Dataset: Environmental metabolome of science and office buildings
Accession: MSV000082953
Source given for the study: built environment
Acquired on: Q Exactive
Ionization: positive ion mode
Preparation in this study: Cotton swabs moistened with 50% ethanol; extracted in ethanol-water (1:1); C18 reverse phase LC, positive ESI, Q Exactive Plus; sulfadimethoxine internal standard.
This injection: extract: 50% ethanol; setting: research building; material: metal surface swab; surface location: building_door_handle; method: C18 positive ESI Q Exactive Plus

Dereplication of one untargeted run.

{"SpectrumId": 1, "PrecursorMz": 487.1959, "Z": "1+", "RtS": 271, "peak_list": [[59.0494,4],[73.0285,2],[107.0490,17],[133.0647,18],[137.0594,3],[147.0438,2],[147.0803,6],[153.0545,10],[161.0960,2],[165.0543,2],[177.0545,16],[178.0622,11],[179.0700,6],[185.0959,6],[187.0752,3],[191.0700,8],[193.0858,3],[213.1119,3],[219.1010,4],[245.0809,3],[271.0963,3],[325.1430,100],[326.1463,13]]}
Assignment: Precursor ion composition C26H31O9+; no structure assigned.
Assigned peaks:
  m/z 59.0494 C3H7O+
  m/z 107.0490 C7H7O+
  m/z 133.0647 C9H9O+
  m/z 147.0803 C10H11O+
  m/z 153.0545 C8H9O3+
  m/z 177.0545 C10H9O3+
  m/z 178.0622 C10H10O3+•
  m/z 179.0700 C10H11O3+
  m/z 185.0959 C13H13O+
  m/z 191.0700 C11H11O3+
  m/z 325.1430 C20H21O4+

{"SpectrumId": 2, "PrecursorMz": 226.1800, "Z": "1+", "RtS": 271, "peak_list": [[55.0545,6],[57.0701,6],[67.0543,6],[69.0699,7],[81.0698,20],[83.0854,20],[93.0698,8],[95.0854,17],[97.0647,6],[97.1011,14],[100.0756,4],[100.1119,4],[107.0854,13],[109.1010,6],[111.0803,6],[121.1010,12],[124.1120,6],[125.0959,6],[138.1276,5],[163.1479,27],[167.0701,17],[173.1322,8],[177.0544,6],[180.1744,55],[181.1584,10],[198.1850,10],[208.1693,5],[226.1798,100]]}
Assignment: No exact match. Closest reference: FA 13:1;O2 ([M+H-H2O]+ 227.1642), shifted by -0.9840 (+HN -O). Ion formula C13H24NO2+. The link is tentative.
Assigned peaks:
  m/z 55.0545 C4H7+
  m/z 57.0701 C4H9+
  m/z 67.0543 C5H7+
  m/z 69.0699 C5H9+
  m/z 81.0698 C6H9+
  m/z 83.0854 C6H11+
  m/z 93.0698 C7H9+
  m/z 95.0854 C7H11+
  m/z 97.0647 C6H9O+
  m/z 97.1011 C7H13+
  m/z 100.0756 C5H10NO+
  m/z 107.0854 C8H11+
  m/z 109.1010 C8H13+
  m/z 111.0803 C7H11O+
  m/z 121.1010 C9H13+
  m/z 124.1120 C8H14N+
  m/z 125.0959 C8H13O+
  m/z 138.1276 C9H16N+
  m/z 163.1479 C12H19+
  m/z 180.1744 C12H22N+
  m/z 181.1584 C12H21O+
  m/z 226.1798 C13H24NO2+ precursor

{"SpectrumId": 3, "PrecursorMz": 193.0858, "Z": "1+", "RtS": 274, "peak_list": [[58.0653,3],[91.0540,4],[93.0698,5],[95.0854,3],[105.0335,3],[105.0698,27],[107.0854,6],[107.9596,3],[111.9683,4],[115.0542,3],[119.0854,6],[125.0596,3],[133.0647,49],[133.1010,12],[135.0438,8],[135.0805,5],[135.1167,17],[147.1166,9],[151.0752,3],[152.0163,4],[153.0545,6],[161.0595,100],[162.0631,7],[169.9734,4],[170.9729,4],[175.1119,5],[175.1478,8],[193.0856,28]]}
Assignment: The ion is C11H13O3+. Confidence 1.00.
Assigned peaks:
  m/z 93.0698 C7H9+
  m/z 105.0698 C8H9+
  m/z 107.0854 C8H11+
  m/z 119.0854 C9H11+
  m/z 133.0647 C9H9O+
  m/z 135.0438 C8H7O2+
  m/z 135.0805 C9H11O+
  m/z 153.0545 C8H9O3+
  m/z 161.0595 C10H9O2+
  m/z 193.0856 C11H13O3+ precursor

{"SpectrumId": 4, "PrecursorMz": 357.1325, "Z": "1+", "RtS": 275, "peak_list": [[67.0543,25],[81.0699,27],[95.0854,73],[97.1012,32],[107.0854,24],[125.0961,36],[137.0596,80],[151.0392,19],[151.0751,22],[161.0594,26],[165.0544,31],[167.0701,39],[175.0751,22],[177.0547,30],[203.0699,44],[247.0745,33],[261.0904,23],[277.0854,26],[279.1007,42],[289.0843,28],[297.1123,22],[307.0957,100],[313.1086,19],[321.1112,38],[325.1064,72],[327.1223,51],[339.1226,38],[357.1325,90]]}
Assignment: The ion is C20H21O6+. Confidence 1.00.
Assigned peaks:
  m/z 67.0543 C5H7+
  m/z 81.0699 C6H9+
  m/z 95.0854 C7H11+
  m/z 97.1012 C7H13+
  m/z 107.0854 C8H11+
  m/z 125.0961 C8H13O+
  m/z 137.0596 C8H9O2+
  m/z 151.0392 C8H7O3+
  m/z 151.0751 C9H11O2+
  m/z 161.0594 C10H9O2+
  m/z 165.0544 C9H9O3+
  m/z 167.0701 C9H11O3+
  m/z 175.0751 C11H11O2+
  m/z 177.0547 C10H9O3+
  m/z 203.0699 C12H11O3+
  m/z 247.0745 C17H11O2+
  m/z 261.0904 C18H13O2+
  m/z 277.0854 C18H13O3+
  m/z 279.1007 C18H15O3+
  m/z 297.1123 C18H17O4+
  m/z 307.0957 C19H15O4+
  m/z 321.1112 C20H17O4+
  m/z 325.1064 C19H17O5+
  m/z 327.1223 C19H19O5+
  m/z 339.1226 C20H19O5+
  m/z 357.1325 C20H21O6+ precursor
Candidates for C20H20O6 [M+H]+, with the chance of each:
  Balanophonin, COc1cc(C2Oc3c(OC)cc(C=CC=O)cc3C2CO)ccc1O 0.10
  not listed 0.90

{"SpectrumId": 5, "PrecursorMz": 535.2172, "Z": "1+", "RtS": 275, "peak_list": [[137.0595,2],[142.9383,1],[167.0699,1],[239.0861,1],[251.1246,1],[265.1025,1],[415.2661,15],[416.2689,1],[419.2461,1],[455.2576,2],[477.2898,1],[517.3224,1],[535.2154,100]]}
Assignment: Unassigned.

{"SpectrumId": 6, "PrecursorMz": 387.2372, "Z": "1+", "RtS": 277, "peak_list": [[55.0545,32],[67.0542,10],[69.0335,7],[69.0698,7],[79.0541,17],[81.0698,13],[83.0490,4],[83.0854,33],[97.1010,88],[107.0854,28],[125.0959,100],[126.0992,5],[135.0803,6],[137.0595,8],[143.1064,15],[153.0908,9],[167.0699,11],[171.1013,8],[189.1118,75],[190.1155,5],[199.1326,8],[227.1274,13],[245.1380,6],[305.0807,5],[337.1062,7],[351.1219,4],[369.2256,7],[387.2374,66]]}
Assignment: The ion is C20H35O7+. Confidence 1.00.
Assigned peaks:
  m/z 55.0545 C4H7+
  m/z 67.0542 C5H7+
  m/z 69.0335 C4H5O+
  m/z 69.0698 C5H9+
  m/z 79.0541 C6H7+
  m/z 81.0698 C6H9+
  m/z 83.0854 C6H11+
  m/z 97.1010 C7H13+
  m/z 107.0854 C8H11+
  m/z 125.0959 C8H13O+
  m/z 135.0803 C9H11O+
  m/z 137.0595 C8H9O2+
  m/z 143.1064 C8H15O2+
  m/z 153.0908 C9H13O2+
  m/z 167.0699 C9H11O3+
  m/z 171.1013 C9H15O3+
  m/z 189.1118 C9H17O4+
  m/z 199.1326 C11H19O3+
  m/z 227.1274 C12H19O4+
  m/z 245.1380 C12H21O5+
  m/z 369.2256 C20H33O6+
  m/z 387.2374 C20H35O7+ precursor

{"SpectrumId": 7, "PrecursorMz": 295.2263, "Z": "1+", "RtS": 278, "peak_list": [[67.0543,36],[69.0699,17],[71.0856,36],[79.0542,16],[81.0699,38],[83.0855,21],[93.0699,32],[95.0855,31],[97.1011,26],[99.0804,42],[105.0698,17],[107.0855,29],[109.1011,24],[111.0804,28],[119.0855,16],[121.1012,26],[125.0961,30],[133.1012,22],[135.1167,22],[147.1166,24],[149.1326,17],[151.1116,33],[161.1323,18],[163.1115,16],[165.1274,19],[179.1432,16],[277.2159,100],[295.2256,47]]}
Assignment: The ion is C18H31O3+. Class: Fatty Acyls. Confidence 1.00.
Assigned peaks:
  m/z 67.0543 C5H7+
  m/z 69.0699 C5H9+
  m/z 71.0856 C5H11+
  m/z 79.0542 C6H7+
  m/z 81.0699 C6H9+
  m/z 83.0855 C6H11+
  m/z 93.0699 C7H9+
  m/z 95.0855 C7H11+
  m/z 97.1011 C7H13+
  m/z 99.0804 C6H11O+
  m/z 105.0698 C8H9+
  m/z 107.0855 C8H11+
  m/z 109.1011 C8H13+
  m/z 111.0804 C7H11O+
  m/z 119.0855 C9H11+
  m/z 121.1012 C9H13+
  m/z 125.0961 C8H13O+
  m/z 133.1012 C10H13+
  m/z 135.1167 C10H15+
  m/z 147.1166 C11H15+
  m/z 149.1326 C11H17+
  m/z 151.1116 C10H15O+
  m/z 161.1323 C12H17+
  m/z 163.1115 C11H15O+
  m/z 165.1274 C11H17O+
  m/z 179.1432 C12H19O+
  m/z 277.2159 C18H29O2+
  m/z 295.2256 C18H31O3+ precursor

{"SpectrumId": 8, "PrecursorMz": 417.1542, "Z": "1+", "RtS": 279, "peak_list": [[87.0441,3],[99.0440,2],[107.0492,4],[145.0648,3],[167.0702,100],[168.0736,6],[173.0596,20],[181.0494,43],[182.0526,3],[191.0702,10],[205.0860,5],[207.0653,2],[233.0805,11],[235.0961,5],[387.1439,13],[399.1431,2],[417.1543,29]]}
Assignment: The ion is C22H25O8+. Class: Furanoid lignans. Confidence 1.00.
Assigned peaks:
  m/z 107.0492 C7H7O+
  m/z 167.0702 C9H11O3+
  m/z 173.0596 C11H9O2+
  m/z 181.0494 C9H9O4+
  m/z 191.0702 C11H11O3+
  m/z 205.0860 C12H13O3+
  m/z 233.0805 C13H13O4+
  m/z 235.0961 C13H15O4+
  m/z 387.1439 C21H23O7+
  m/z 417.1543 C22H25O8+ precursor

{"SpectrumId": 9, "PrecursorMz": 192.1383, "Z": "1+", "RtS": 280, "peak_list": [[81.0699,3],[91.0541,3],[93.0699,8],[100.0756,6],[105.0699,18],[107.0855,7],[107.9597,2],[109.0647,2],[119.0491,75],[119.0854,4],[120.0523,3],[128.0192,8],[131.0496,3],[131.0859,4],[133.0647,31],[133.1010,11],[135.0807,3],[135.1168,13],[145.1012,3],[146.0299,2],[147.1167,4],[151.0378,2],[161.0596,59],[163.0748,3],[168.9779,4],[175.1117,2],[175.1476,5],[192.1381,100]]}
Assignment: The ion is C12H18NO+. Confidence 1.00.
Assigned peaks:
  m/z 81.0699 C6H9+
  m/z 91.0541 C7H7+
  m/z 93.0699 C7H9+
  m/z 100.0756 C5H10NO+
  m/z 105.0699 C8H9+
  m/z 107.0855 C8H11+
  m/z 119.0491 C8H7O+
  m/z 119.0854 C9H11+
  m/z 131.0859 C10H11+
  m/z 133.0647 C9H9O+
  m/z 133.1010 C10H13+
  m/z 135.1168 C10H15+
  m/z 147.1167 C11H15+
  m/z 192.1381 C12H18NO+ precursor

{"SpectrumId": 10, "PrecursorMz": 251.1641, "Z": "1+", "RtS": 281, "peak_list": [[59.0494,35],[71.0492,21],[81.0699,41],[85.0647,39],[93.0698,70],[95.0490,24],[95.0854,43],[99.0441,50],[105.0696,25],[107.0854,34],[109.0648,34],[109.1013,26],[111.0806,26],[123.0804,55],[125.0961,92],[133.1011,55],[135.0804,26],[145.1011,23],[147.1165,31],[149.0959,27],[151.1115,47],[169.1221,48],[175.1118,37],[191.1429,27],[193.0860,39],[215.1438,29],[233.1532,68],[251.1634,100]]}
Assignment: The ion is C15H23O3+. Confidence 1.00.
Assigned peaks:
  m/z 59.0494 C3H7O+
  m/z 71.0492 C4H7O+
  m/z 81.0699 C6H9+
  m/z 85.0647 C5H9O+
  m/z 93.0698 C7H9+
  m/z 95.0490 C6H7O+
  m/z 95.0854 C7H11+
  m/z 99.0441 C5H7O2+
  m/z 105.0696 C8H9+
  m/z 107.0854 C8H11+
  m/z 109.0648 C7H9O+
  m/z 109.1013 C8H13+
  m/z 111.0806 C7H11O+
  m/z 123.0804 C8H11O+
  m/z 125.0961 C8H13O+
  m/z 133.1011 C10H13+
  m/z 135.0804 C9H11O+
  m/z 145.1011 C11H13+
  m/z 147.1165 C11H15+
  m/z 149.0959 C10H13O+
  m/z 151.1115 C10H15O+
  m/z 169.1221 C10H17O2+
  m/z 175.1118 C12H15O+
  m/z 191.1429 C13H19O+
  m/z 193.0860 C11H13O3+
  m/z 215.1438 C15H19O+
  m/z 233.1532 C15H21O2+
  m/z 251.1634 C15H23O3+ precursor

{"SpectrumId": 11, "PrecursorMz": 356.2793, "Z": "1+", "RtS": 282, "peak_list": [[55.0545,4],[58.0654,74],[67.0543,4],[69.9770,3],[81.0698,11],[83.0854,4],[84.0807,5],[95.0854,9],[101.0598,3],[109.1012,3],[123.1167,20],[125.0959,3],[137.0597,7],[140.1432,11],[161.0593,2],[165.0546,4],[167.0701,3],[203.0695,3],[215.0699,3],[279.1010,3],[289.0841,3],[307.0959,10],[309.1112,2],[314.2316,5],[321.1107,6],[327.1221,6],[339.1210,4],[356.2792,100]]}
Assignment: Ion C20H38NO4+, likely [M+H]+ of C20H37NO4; structure open. Class: Fatty Acyls. Confidence 0.95.
Assigned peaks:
  m/z 55.0545 C4H7+
  m/z 58.0654 C3H8N+
  m/z 67.0543 C5H7+
  m/z 81.0698 C6H9+
  m/z 83.0854 C6H11+
  m/z 84.0807 C5H10N+
  m/z 95.0854 C7H11+
  m/z 101.0598 C5H9O2+
  m/z 123.1167 C9H15+
  m/z 125.0959 C8H13O+
  m/z 137.0597 C8H9O2+
  m/z 140.1432 C9H18N+
  m/z 165.0546 C9H9O3+
  m/z 314.2316 C17H32NO4+
  m/z 356.2792 C20H38NO4+ precursor

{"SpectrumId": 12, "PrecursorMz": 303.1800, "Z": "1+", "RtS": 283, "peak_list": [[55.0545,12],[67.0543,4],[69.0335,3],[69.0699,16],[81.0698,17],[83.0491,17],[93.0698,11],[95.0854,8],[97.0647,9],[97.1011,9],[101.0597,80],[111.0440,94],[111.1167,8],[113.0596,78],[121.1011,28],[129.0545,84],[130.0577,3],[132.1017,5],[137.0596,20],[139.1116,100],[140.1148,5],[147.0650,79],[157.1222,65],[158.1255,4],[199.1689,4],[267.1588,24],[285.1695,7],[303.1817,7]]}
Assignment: The ion is C15H27O6+. Confidence 1.00.
Assigned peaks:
  m/z 55.0545 C4H7+
  m/z 67.0543 C5H7+
  m/z 69.0699 C5H9+
  m/z 81.0698 C6H9+
  m/z 83.0491 C5H7O+
  m/z 93.0698 C7H9+
  m/z 95.0854 C7H11+
  m/z 97.0647 C6H9O+
  m/z 97.1011 C7H13+
  m/z 101.0597 C5H9O2+
  m/z 111.0440 C6H7O2+
  m/z 111.1167 C8H15+
  m/z 113.0596 C6H9O2+
  m/z 121.1011 C9H13+
  m/z 129.0545 C6H9O3+
  m/z 137.0596 C8H9O2+
  m/z 139.1116 C9H15O+
  m/z 147.0650 C6H11O4+
  m/z 157.1222 C9H17O2+
  m/z 199.1689 C12H23O2+
  m/z 267.1588 C15H23O4+
  m/z 285.1695 C15H25O5+
  m/z 303.1817 C15H27O6+ precursor
